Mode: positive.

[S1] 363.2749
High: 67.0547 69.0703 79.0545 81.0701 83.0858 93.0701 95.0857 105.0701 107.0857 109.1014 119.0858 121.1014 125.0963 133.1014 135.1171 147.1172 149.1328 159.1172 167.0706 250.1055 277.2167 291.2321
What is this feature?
Assigned ions: 277.2167 C18H29O2+, 135.1171 C10H15+, 95.0857 C7H11+. Likely formula C19H38O6 ([M+H]+, ion C19H39O6+). Class: Fatty Acyls. Confidence 0.96. Elutes at 3.4 min.

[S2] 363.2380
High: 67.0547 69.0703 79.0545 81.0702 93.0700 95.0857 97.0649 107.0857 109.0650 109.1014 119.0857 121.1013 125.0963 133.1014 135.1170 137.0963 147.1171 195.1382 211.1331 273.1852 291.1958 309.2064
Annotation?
Fragment formulas: 309.2064 C18H29O4+, 291.1958 C18H27O3+, 273.1852 C18H25O2+, 195.1382 C12H19O2+, 135.1170 C10H15+, 81.0702 C6H9+. Likely formula C18H34O7 ([M+H]+, ion C18H35O7+). Confidence 0.96. Elutes at 3.1 min.

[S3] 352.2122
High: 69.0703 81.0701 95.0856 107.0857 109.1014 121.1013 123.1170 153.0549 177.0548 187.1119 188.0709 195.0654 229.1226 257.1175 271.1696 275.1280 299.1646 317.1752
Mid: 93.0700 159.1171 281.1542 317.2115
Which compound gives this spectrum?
Assigned ions: 299.1646 C19H23O3+, 195.0654 C10H11O4+, 177.0548 C10H9O3+, 123.1170 C9H15+. Ion formula C19H30NO5+; adduct and structure open. Confidence 1.00. Elutes at 3.3 min.

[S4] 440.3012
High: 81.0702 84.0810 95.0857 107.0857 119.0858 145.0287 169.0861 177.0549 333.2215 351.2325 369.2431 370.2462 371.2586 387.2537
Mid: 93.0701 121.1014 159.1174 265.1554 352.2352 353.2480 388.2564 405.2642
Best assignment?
Main product ions: 387.2537 C24H35O4+, 369.2431 C24H33O3+, 351.2325 C24H31O2+, 177.0549 C10H9O3+. Ion formula C24H42NO6+; adduct and structure open. Class: Steroids and steroid derivatives. Confidence 0.92. Elutes at 3.4 min.

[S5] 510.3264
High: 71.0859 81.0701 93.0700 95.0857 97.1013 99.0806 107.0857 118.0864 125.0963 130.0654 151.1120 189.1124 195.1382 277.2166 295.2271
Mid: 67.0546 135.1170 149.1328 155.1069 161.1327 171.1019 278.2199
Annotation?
Main product ions: 277.2166 C18H29O2+, 189.1124 C9H17O4+, 125.0963 C8H13O+, 81.0701 C6H9+. Ion formula C24H48NO10+; adduct and structure open. Confidence 0.90. Elutes at 3.4 min.

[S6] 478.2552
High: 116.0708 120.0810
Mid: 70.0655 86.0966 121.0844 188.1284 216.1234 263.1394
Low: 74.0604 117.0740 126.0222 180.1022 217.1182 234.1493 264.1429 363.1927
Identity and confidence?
Peaks explained: 188.1284 C9H18NO3+, 120.0810 C8H10N+, 116.0708 C5H10NO2+. Likely formula C24H35N3O7 ([M+H]+, ion C24H36N3O7+). Class: Carboxylic acids and derivatives. Confidence 0.97. Elutes at 3.3 min.

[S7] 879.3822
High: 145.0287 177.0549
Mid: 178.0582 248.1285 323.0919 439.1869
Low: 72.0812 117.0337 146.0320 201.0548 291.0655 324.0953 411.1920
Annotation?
Unknown. Elutes at 3.4 min.

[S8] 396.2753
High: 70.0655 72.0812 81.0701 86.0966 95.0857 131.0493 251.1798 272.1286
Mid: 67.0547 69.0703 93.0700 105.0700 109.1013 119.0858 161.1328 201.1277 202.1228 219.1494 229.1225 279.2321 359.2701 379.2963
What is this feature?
Assigned ions: 131.0493 C9H7O+, 81.0701 C6H9+. Ion formula C22H38NO5+; adduct and structure open. Confidence 0.91. Elutes at 3.5 min.

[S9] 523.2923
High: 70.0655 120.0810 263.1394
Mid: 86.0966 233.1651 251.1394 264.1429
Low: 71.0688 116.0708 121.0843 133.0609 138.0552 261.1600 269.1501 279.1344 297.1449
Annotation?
Main product ions: 263.1394 C14H19N2O3+, 120.0810 C8H10N+, 86.0966 C5H12N+, 70.0655 C4H8N+. Ion formula C29H39N4O5+; adduct and structure open. Confidence 0.99. Elutes at 3.2 min.

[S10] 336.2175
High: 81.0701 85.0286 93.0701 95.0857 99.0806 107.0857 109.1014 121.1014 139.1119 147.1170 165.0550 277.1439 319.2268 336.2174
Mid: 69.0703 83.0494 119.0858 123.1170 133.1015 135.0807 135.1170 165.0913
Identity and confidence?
Peaks explained: 85.0286 C4H5O2+, 81.0701 C6H9+. Ion formula C19H30NO4+; adduct and structure open. Confidence 0.98. Elutes at 3.4 min.

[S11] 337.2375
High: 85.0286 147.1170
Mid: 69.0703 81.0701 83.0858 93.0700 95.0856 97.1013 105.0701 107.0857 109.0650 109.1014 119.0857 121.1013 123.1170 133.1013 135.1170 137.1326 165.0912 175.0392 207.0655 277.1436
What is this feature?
Main product ions: 147.1170 C11H15+, 85.0286 C4H5O2+. Likely formula C20H32O4 ([M+H]+, ion C20H33O4+). Confidence 0.75. Elutes at 3.4 min.

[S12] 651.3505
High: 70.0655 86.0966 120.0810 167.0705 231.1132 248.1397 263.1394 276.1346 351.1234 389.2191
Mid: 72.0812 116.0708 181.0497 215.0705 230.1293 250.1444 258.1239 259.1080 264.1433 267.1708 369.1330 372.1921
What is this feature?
Fragments: 276.1346 C14H18N3O3+, 263.1394 C14H19N2O3+, 248.1397 C13H18N3O2+, 231.1132 C13H15N2O2+, 86.0966 C5H12N+, 70.0655 C4H8N+. Likely formula C34H46N6O7 ([M+H]+, ion C34H47N6O7+). Class: Polypeptides. Confidence 0.99. Elutes at 3.3 min.

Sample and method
Sample origin: Mus musculus
Instrument: Q Exactive
Sample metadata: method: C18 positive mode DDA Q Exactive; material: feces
Project: Maternal Infant Mouse Antibiotics
MassIVE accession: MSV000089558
